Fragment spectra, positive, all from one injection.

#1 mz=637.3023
431.1806 / 0.048 (C34H23+)
445.2008 / 0.132 (C28H29O5+)
458.2103 / 0.138
459.2167 / 0.095 (C29H31O5+)
460.2285 / 0.095 (C32H30NO2+)
518.2303 / 0.093 (C29H32N3O6+)
545.2549 / 0.051 (C34H33N4O3+)
577.2838 / 0.071
605.2764 / 0.622 (C36H37N4O5+)
637.3027 / 1.000 (C37H41N4O6+ precursor)
Best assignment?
Ion C37H41N4O6+, likely [M+H]+ of C37H40N4O6; structure open. Likely class: Tetrapyrroles and derivatives. CE 27.5.
Ranked candidates for C37H40N4O6 [M+H]+: C=CC1=C(C)C2=CC3=NC(=C(CC(=O)OC)C4=NC(=CC5=NC(=CC1=N2)C(C)=C5CC)C(C)=C4C(=O)OC)C(CCC(=O)OC)C3C, p=0.17; C=Cc1c2[nH]c(c1C)C=C1NC(=C3c4[nH]c(c(C)c4C(=O)C3C(=O)OC)C=c3[nH]c(c(C=O)c3CC)=C2)C(CCC(=O)OCC)C1C, p=0.09; something else, p=0.74

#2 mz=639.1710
117.0339 / 0.154 (C8H5O+)
145.0286 / 0.397 (C9H5O2+)
149.0600 / 0.054 (C9H9O2+)
177.0549 / 1.000 (C10H9O3+)
285.0397 / 0.073 (C15H9O6+)
286.0475 / 0.699 (C15H10O6+•)
301.0709 / 0.956 (C16H13O6+)
321.0973 / 0.071 (C16H17O7+)
345.0972 / 0.091 (C18H17O7+)
507.1502 / 0.061 (C24H27O12+)
Which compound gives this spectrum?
Ion C32H31O14+, likely [M+H]+ of C32H30O14; structure open. CE 27.5.

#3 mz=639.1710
89.0393 / 0.048 (C7H5+)
117.0339 / 0.155 (C8H5O+)
145.0286 / 0.391 (C9H5O2+)
149.0600 / 0.050 (C9H9O2+)
168.0055 / 0.044
177.0548 / 1.000 (C10H9O3+)
285.0397 / 0.076 (C15H9O6+)
286.0474 / 0.676 (C15H10O6+•)
301.0709 / 0.900 (C16H13O6+)
321.0972 / 0.072 (C16H17O7+)
Identity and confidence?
Ion formula C32H31O14+; adduct and structure open. Likely class: Flavonoids. CE 27.5.

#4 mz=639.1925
69.0343 / 0.090
85.0291 / 0.117 (C4H5O2+)
177.0548 / 0.063
297.0397 / 0.108 (C16H9O6+)
301.0707 / 0.070 (C16H13O6+)
315.0499 / 0.442 (C16H11O7+)
330.0733 / 0.112 (C17H14O7+•)
345.0970 / 1.000 (C18H17O7+)
387.1074 / 0.051
507.1501 / 0.550 (C24H27O12+)
Annotation?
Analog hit: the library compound | COc1cc(-c2cc(=O)c3c(O)cc(OC4OC(COC5OC(C)C(O)C(O)C5O)C(O)C(O)C4O)cc3o2)cc(OC)c1OC | [M+H]+ | delta -14.0157 | -CH2. (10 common, 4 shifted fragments) That gives C29H34O16 ([M+H]+). The formula is firmer than the structure. CE 27.5.

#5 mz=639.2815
509.2563 / 0.162
537.2524 / 0.129
565.2452 / 0.115 (C33H33N4O5+)
569.2775 / 0.136 (C33H37N4O5+)
597.2712 / 1.000 (C34H37N4O6+)
607.2549 / 0.085 (C35H35N4O6+)
611.2870 / 0.131 (C35H39N4O6+)
621.2709 / 0.159 (C36H37N4O6+)
622.2809 / 0.097
639.2818 / 0.451 (C36H39N4O7+ precursor)
Best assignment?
Ion formula C36H39N4O7+; adduct and structure open. CE 27.5.

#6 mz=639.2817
120.0812 / 0.083 (C8H10N+)
204.0661 / 0.084 (C11H10NO3+)
342.1247 / 0.055 (C21H16N3O2+)
356.1403 / 0.053 (C22H18N3O2+)
444.1926 / 0.095 (C26H26N3O4+)
551.2664 / 0.120 (C33H35N4O4+)
579.2604 / 0.131 (C34H35N4O5+)
607.2578 / 0.102 (C35H35N4O6+)
611.2872 / 0.557 (C35H39N4O6+)
639.2819 / 1.000 (C36H39N4O7+ precursor)
Annotation?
Ion C36H39N4O7+, likely [M+H]+ of C36H38N4O7; structure open. CE 27.5.

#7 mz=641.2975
421.2387 / 0.079
422.2435 / 0.073 (C25H32N3O3+)
463.2130 / 0.106
545.2560 / 0.070
547.2703 / 0.094
549.2499 / 0.156 (C33H33N4O4+)
591.2606 / 0.391 (C35H35N4O5+)
609.2714 / 0.175 (C35H37N4O6+)
623.2870 / 1.000 (C36H39N4O6+)
641.2974 / 0.188 (C36H41N4O7+ precursor)
Identity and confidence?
Ion C36H41N4O7+, likely [M+H]+ of C36H40N4O7; structure open. CE 27.5.

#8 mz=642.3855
67.0552 / 0.167 (C5H7+)
79.0550 / 0.142 (C6H7+)
81.0707 / 0.173 (C6H9+)
91.0549 / 0.163 (C7H7+)
93.0706 / 0.141 (C7H9+)
105.0705 / 0.140 (C8H9+)
119.0860 / 0.107 (C9H11+)
131.0858 / 0.175 (C10H11+)
445.2959 / 1.000 (C27H41O5+)
463.3056 / 0.231 (C27H43O6+)
Identity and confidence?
Ion C33H56NO11+, likely [M+NH4]+ of C33H52O11; structure open. CE 27.5.
